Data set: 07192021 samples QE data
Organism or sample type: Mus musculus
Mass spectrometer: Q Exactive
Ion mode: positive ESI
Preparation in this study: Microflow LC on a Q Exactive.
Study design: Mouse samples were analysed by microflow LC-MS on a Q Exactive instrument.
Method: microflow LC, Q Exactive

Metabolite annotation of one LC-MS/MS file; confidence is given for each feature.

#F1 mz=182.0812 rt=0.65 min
91.0543 6 C7H7+ (loss of C2H5NO3)
117.9904 4
119.0493 20 C8H7O+ (loss of CH5NO2)
123.0442 33 C7H7O2+ (loss of C2H5NO)
136.0759 100 C8H10NO+ (loss of CH2O2)
147.0442 19 C9H7O2+ (loss of H2O + NH3)
165.0549 43 C9H9O3+ (loss of NH3)
182.0812 6 C9H12NO3+ precursor
Call: Neutral formula C9H11NO3 ([M+H]+); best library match Tyrosine, SMILES NC(Cc1ccc(O)cc1)C(=O)O.

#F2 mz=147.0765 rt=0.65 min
84.0446 98 C4H6NO+ (loss of CH5NO2)
84.0809 99
101.0711 7 C4H9N2O+ (loss of CH2O2)
130.0500 100 C5H8NO3+ (loss of NH3)
130.0864 47
147.0764 8 C5H11N2O3+ precursor
Call: Glutamine, NC(=O)CCC(N)C(=O)O; C5H10N2O3, [M+H]+. No standard was run.
Possible structures for C5H10N2O3 [M+H]+ (probability): Glutamine, NC(=O)CCC(N)C(=O)O 93%; something else 7%

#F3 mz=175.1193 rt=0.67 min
60.0561 67
70.0655 87 C4H8N+ (loss of C2H7N3O2)
72.0812 6 C4H10N+ (loss of C2H5N3O2)
74.9311 11
112.0759 11
112.0869 8 C5H10N3+ (loss of CH5NO2)
116.0707 63 C5H10NO2+ (*CCCC(N)C(=O)O)
130.0977 22 C5H12N3O+ (loss of CH3NO)
133.9678 7
139.0392 19
152.0293 6
158.0926 27 C6H12N3O2+ (loss of NH3)
166.0260 9
175.1193 100 C6H15N4O2+ precursor
Call: Putatively Arginine (C6H14N4O2, [M+H]+): O=C(O)C(N)CCCNC(=N)N

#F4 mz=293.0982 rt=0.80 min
86.0602 6 C4H8NO+
88.0394 5 C3H6NO2+
114.0550 6 C5H8NO2+ (loss of C5H9NO6)
132.0656 65 C5H10NO3+ (loss of C5H7NO5)
160.0606 100 C6H10NO4+ (*CCN(CC(=O)O)CC(=O)O)
293.0981 12 C10H17N2O8+ precursor
Call: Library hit: EDTA; C10H16N2O8; [M+H]+; O=C(O)CN(CCN(CC(=O)O)CC(=O)O)CC(=O)O.

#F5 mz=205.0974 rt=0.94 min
118.0651 6 C8H8N+ (loss of C3H5NO2)
132.0808 4 C9H10N+ (loss of C2H3NO2)
144.0809 11 C10H10N+ (loss of CH3NO2)
146.0601 69 C9H8NO+ (loss of C2H5NO)
159.0918 8 C10H11N2+ (loss of CH2O2)
170.0601 4 C11H8NO+ (loss of H2O + NH3)
188.0707 100 C11H10NO2+ (loss of NH3)
Call: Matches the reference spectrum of Tryptophan. Formula C11H12N2O2, ion [M+H]+, structure NC(Cc1c[nH]c2ccccc12)C(=O)O. Alternative with the same formula: O=C(O)CNCc1c[nH]c2ccccc12.

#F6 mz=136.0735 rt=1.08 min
76.9283 2
76.9332 2
91.0543 15 C7H7+ (loss of CH3NO)
93.0575 3
94.0650 8 C6H8N+ (loss of C2H2O)
95.0164 2
108.0808 6 C7H10N+ (loss of CO)
108.0875 1
109.0647 3 C7H9O+ (loss of HCN)
118.0653 9 C8H8N+ (loss of H2O)
119.0489 3 C8H7O+ (loss of NH3)
122.0194 2
130.8395 1
136.0747 100 C8H10NO+ precursor
Call: The ion is C8H10NO+.

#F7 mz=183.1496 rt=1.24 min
57.0704 14 C4H9+ (loss of C6H10N2O)
72.0812 100 C4H10N+ (loss of C6H9NO)
72.9375 7
100.0758 30 C5H10NO+ (loss of C5H9N)
105.0336 15
113.9639 63
123.0805 12 C8H11O+ (loss of C2H8N2)
125.0598 12
131.9744 18
137.0962 8 C9H13O+ (loss of CH6N2)
141.9588 16
156.1387 10 C9H18NO+ (loss of HCN)
159.9691 11
165.0914 13
Call: The ion is C10H19N2O+.

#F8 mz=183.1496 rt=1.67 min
57.0704 17 C4H9+ (loss of C6H10N2O)
72.0811 100 C4H10N+ (loss of C6H9NO)
72.9375 7
100.0757 29 C5H10NO+ (loss of C5H9N)
105.0336 14
113.9638 81
123.0806 9 C8H11O+ (loss of C2H8N2)
125.0595 5
131.9743 20
137.0964 6 C9H13O+ (loss of CH6N2)
141.9587 19
156.1385 8 C9H18NO+ (loss of HCN)
159.9693 12
165.0912 6
Call: Ion C10H19N2O+, likely [M+H]+ of C10H18N2O; structure open.

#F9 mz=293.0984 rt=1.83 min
86.0602 6 C4H8NO+
88.0395 4 C3H6NO2+
114.0552 5 C5H8NO2+ (loss of C5H9NO6)
132.0657 62 C5H10NO3+ (loss of C5H7NO5)
160.0607 100 C6H10NO4+ (*CCN(CC(=O)O)CC(=O)O)
293.0984 12 C10H17N2O8+ precursor
Call: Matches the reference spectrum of EDTA. Formula C10H16N2O8, ion [M+H]+, structure O=C(O)CN(CCN(CC(=O)O)CC(=O)O)CC(=O)O.

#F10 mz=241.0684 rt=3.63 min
107.0857 3
123.0809 4 C8H11O+ (loss of CH3NaO5)
159.0654 26 C7H11O4+ (loss of C2H3NaO2)
181.0473 100 C7H10NaO4+ (loss of C2H4O2)
199.9974 9
241.0692 97 C9H14NaO6+ precursor
Call: triacetin, CC(=O)OCC(COC(C)=O)OC(C)=O; C9H14O6, [M+Na]+. No standard was run. Likely class: Glycerolipids.
Possible structures for C9H14O6 [M+Na]+ (probability): triacetin, CC(=O)OCC(COC(C)=O)OC(C)=O 92%; something else 8%

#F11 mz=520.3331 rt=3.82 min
87.0442 9 C4H7O2+
89.0598 100 C4H9O2+ (*CCOCCO)
91.8905 5
133.0861 58 C6H13O3+ (*CCOCCOCCO)
177.1128 10 C8H17O4+ (*CCOCCOCCOCCO)
357.4150 3
Call: undecaethylene glycol, OCCOCCOCCOCCOCCOCCOCCOCCOCCOCCOCCO; C22H46O12, [M+NH4]+. No standard was run.
Possible structures for C22H46O12 [M+NH4]+ (probability): undecaethylene glycol, OCCOCCOCCOCCOCCOCCOCCOCCOCCOCCOCCO 95%; something else 5%

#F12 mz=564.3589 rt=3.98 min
87.0442 11 C4H7O2+
89.0599 100 C4H9O2+
91.8904 3
133.0861 56 C6H13O3+
177.1124 11 C8H17O4+
Call: C24H50O13, [M+NH4]+: dodecaethylene glycol or an isomer (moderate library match). OCCOCCOCCOCCOCCOCCOCCOCCOCCOCCOCCOCCO

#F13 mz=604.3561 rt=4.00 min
69.0340 15 C4H5O+
73.0288 6 C3H5O2+
81.0394 6
83.0492 8 C5H7O+
87.0441 38 C4H7O2+
89.0598 100 C4H9O2+
99.0441 35 C5H7O2+
111.0442 19 C6H7O2+
125.0599 8 C7H9O2+
133.0860 52 C6H13O3+
137.0599 7 C8H9O2+
155.0709 22 C8H11O3+
177.1116 7 C8H17O4+
228.8213 7
Call: Ion C26H54NO14+, likely [M+NH4]+ of C26H50O14; structure open.
Possible structures for C26H50O14 [M+NH4]+ (probability): OCCOCCOCCOCCOCCOC1COC2C(OCCOCCOCCOCCOCCO)COC12 (in silico) 11%; OCCOCCOCCOCCOCCOCCOC1COC2C(OCCOCCOCCOCCO)COC12 (in silico) 4%; something else 85%

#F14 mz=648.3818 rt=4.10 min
69.0338 15 C4H5O+
87.0442 39 C4H7O2+
89.0598 100 C4H9O2+
99.0441 27 C5H7O2+
111.0442 17 C6H7O2+
121.1542 5
131.0701 6 C6H11O3+
133.0860 57 C6H13O3+
155.0703 15 C8H11O3+
177.1118 6 C8H17O4+
262.2186 5
361.4264 6
473.8540 6
560.2032 5
Call: Ion C28H58NO15+, likely [M+NH4]+ of C28H54O15; structure open.
Possible structures for C28H54O15 [M+NH4]+ (probability): O=C(O)CCCCC(=O)OCCOCCOCCOCCOCCOCCOCCOCCOCCOCCOCCO 20%; OCCOCCOCCOCCOCCOCCOC1COC2C(OCCOCCOCCOCCOCCO)COC12 (in silico) 5%; something else 75%

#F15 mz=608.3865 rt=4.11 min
87.0442 13 C4H7O2+
89.0598 100 C4H9O2+
131.0707 3
133.0861 57 C6H13O3+
177.1127 11 C8H17O4+
Call: [M+NH4]+ of C26H54O14. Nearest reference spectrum HO-PEG13-OH, OCCOCCOCCOCCOCCOCCOCCOCCOCCOCCOCCOCCOCCO; the fit is partial, so an isomer is as likely.

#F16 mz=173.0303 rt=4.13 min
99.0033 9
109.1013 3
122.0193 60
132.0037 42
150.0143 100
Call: Not annotated.

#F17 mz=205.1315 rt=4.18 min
55.9349 4
105.9350 6
128.9506 8
135.9457 5
146.0602 5
146.9617 5
159.0806 3
163.9404 24
178.1205 65 C9H17NNaO+ (loss of HCN)
181.9507 5
186.9564 4
187.0760 6
188.0711 5
205.1317 100 C10H18N2NaO+ precursor
Call: The ion is C10H18N2NaO+. This ion alone may not settle the call.

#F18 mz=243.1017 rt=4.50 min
105.0700 8 C8H9+ (loss of C7H6O3)
107.0492 57 C7H7O+ hydroxybenzyl
123.0441 100 C7H7O2+ (loss of C8H8O)
133.0649 82 C9H9O+ (loss of C6H6O2)
137.0604 3 C8H9O2+ (loss of C7H6O)
149.0604 4 C9H9O2+ (*C1COc2cc(O)ccc2C1)
168.0890 8
243.1017 11 C15H15O3+ precursor
Call: Equol, C15H14O3, [M+H]+, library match (level 2). SMILES Oc1ccc(C2COc3cc(O)ccc3C2)cc1

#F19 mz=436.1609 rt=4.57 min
73.0289 5 C3H5O2+
85.0286 12 C4H5O2+
107.0492 46 C7H7O+
113.0235 9 C5H5O3+
123.0441 68 C7H7O2+
131.0340 5 C5H7O4+
133.0650 26 C9H9O+
141.0183 20 C6H5O4+
147.0448 8 C9H7O2+
159.0291 6 C6H7O5+
243.1019 100 C15H15O3+ (loss of C6H11NO6)
255.1034 4
267.1016 4
308.1038 12 C19H16O4+•
Call: Ion C21H26NO9+, likely [M+NH4]+ of C21H22O9; structure open.
Possible structures for C21H22O9 [M+NH4]+ (probability): Equol 7-O-glucuronide, O=C(O)C1OC(Oc2ccc3c(c2)OCC(c2ccc(O)cc2)C3)C(O)C(O)C1O 27%; Equol 4'-O-glucuronide, O=C(O)C1OC(Oc2ccc(C3COc4cc(O)ccc4C3)cc2)C(O)C(O)C1O 9%; something else 64%

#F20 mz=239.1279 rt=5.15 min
59.0497 27 C3H7O+ (loss of C10H12O3)
105.0336 94 C7H5O+ (loss of C6H14O3)
121.1018 5 C9H13+ (loss of C4H6O4)
123.0806 20 C8H11O+ (loss of C5H8O3)
163.0756 100 C10H11O2+ (loss of C3H8O2)
179.1079 3
239.1274 5 C13H19O4+ precursor
Call: Ion C13H19O4+, likely [M+H]+ of C13H18O4; structure open.
Possible structures for C13H18O4 [M+H]+ (probability): 2-[2-(2-methoxyethoxy)ethoxy]-1-phenylethanone, COCCOCCOCC(=O)c1ccccc1 14%; 1-(2-hydroxypropoxy)propan-2-yl benzoate, CC(O)COCC(C)OC(=O)c1ccccc1 9%; something else 77%

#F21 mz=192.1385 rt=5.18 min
100.0244 4
100.0757 5 C5H10NO+ (loss of C7H8)
110.0089 4
119.0493 100 C8H7O+ (loss of C4H11N)
128.0193 34
146.0301 4
192.1385 90 C12H18NO+ precursor
Call: The ion is C12H18NO+.

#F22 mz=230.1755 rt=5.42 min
67.0546 4
69.0703 5 C5H9+ (loss of C7H15NO3)
81.0701 5 C6H9+ (loss of C6H15NO3)
83.0857 7 C6H11+ (loss of C6H13NO3)
93.0699 5 C7H9+ (loss of C5H15NO3)
107.0856 5 C8H11+ (loss of C4H13NO3)
111.0806 4
121.1015 3
149.1328 21 C11H17+ (loss of CH7NO3)
166.1593 27 C11H20N+ (loss of CH2O2 + H2O)
167.1431 8 C11H19O+ (loss of CH5NO2)
184.1696 6 C11H22NO+ (loss of CH2O2)
194.1541 13 C12H20NO+ (loss of 2 H2O)
212.1647 100 C12H22NO2+ (loss of H2O)
Call: Ion C12H24NO3+, likely [M+H]+ of C12H23NO3; structure open.
Possible structures for C12H23NO3 [M+H]+ (probability): 12-amino-12-oxododecanoic acid, NC(=O)CCCCCCCCCCC(=O)O (in silico) 21%; something else 79%

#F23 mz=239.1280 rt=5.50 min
59.0497 40 C3H7O+ (loss of C10H12O3)
105.0336 100 C7H5O+ (loss of C6H14O3)
123.0805 5 C8H11O+ (loss of C5H8O3)
163.0756 99 C10H11O2+ (loss of C3H8O2)
Call: Ion C13H19O4+, likely [M+H]+ of C13H18O4; structure open.
Possible structures for C13H18O4 [M+H]+ (probability): 2-[2-(2-methoxyethoxy)ethoxy]-1-phenylethanone, COCCOCCOCC(=O)c1ccccc1 14%; 1-(2-hydroxypropoxy)propan-2-yl benzoate, CC(O)COCC(C)OC(=O)c1ccccc1 9%; something else 77%

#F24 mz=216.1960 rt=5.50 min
55.0548 24 C4H7+ (loss of C8H19NO2)
69.0703 31 C5H9+ (loss of C7H17NO2)
81.0702 33 C6H9+ (loss of C6H17NO2)
83.0858 56 C6H11+ (loss of C6H15NO2)
95.0856 20 C7H11+ (loss of C5H15NO2)
97.0650 22 C6H9O+ (loss of C6H17NO)
97.1013 36 C7H13+ (loss of C5H13NO2)
107.0856 39 C8H11+ (loss of C4H15NO2)
111.0806 19 C7H11O+ (loss of C5H15NO)
121.1012 26 C9H13+ (loss of C3H13NO2)
125.0964 14
163.1483 100 C12H19+ (loss of 2 H2O + NH3)
181.1588 47 C12H21O+ (loss of H2O + NH3)
198.1856 24 C12H24NO+ (loss of H2O)
Call: The ion is C12H26NO2+.

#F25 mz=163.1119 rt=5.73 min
105.0336 100 C7H5O+ (loss of C4H10)
107.0492 86 C7H7O+ (loss of C4H8)
135.0805 54 C9H11O+ (loss of C2H4)
163.1118 31 C11H15O+ precursor
Call: The ion is C11H15O+.

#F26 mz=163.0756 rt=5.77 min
105.0336 100 C7H5O+ (loss of C3H6O)
107.0492 64 C7H7O+ (loss of C3H4O)
135.0806 44 C9H11O+ (loss of CO)
139.9822 4
163.0756 32 C10H11O2+ precursor
Call: The ion is C10H11O2+. Possibly formed in the source.

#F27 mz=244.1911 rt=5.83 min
81.0702 9 C6H9+ (loss of C7H17NO3)
83.0858 8 C6H11+ (loss of C7H15NO3)
93.0701 3
95.0857 6 C7H11+ (loss of C6H15NO3)
97.1013 5 C7H13+ (loss of C6H13NO3)
107.0856 7 C8H11+ (loss of C5H15NO3)
121.1013 5 C9H13+ (loss of C4H13NO3)
163.1483 14 C12H19+ (loss of CH7NO3)
173.1327 4
180.1749 28 C12H22N+ (loss of CH2O2 + H2O)
181.1588 5 C12H21O+ (loss of CH5NO2)
198.1855 5 C12H24NO+ (loss of CH2O2)
208.1699 13 C13H22NO+ (loss of 2 H2O)
226.1805 100 C13H24NO2+ (loss of H2O)
Call: Ion C13H26NO3+, likely [M+H]+ of C13H25NO3; structure open. Likely class: Fatty Acyls.
Possible structures for C13H25NO3 [M+H]+ (probability): 13-amino-13-oxotridecanoic acid, NC(=O)CCCCCCCCCCCC(=O)O (in silico) 21%; something else 79%

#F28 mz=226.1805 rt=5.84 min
81.0701 28 C6H9+ (loss of C7H15NO2)
83.0857 23 C6H11+ (loss of C7H13NO2)
93.0699 11 C7H9+ (loss of C6H15NO2)
95.0856 22 C7H11+ (loss of C6H13NO2)
97.1013 14 C7H13+ (loss of C6H11NO2)
107.0857 17 C8H11+ (loss of C5H13NO2)
121.1013 17 C9H13+ (loss of C4H11NO2)
161.9699 10
163.1483 29 C12H19+ (loss of CH5NO2)
180.1749 76 C12H22N+ (loss of CH2O2)
181.1594 11 C12H21O+ (loss of CH3NO)
198.1850 10 C12H24NO+ (loss of CO)
208.1696 24 C13H22NO+ (loss of H2O)
226.1804 100 C13H24NO2+ precursor
Call: The ion is C13H24NO2+.

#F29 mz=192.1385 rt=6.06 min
100.0758 6 C5H10NO+ (loss of C7H8)
119.0493 100 C8H7O+ (loss of C4H11N)
128.0194 13
192.1385 92 C12H18NO+ precursor
Call: The ion is C12H18NO+.

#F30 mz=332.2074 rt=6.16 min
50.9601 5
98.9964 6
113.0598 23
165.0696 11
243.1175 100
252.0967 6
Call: No annotation.
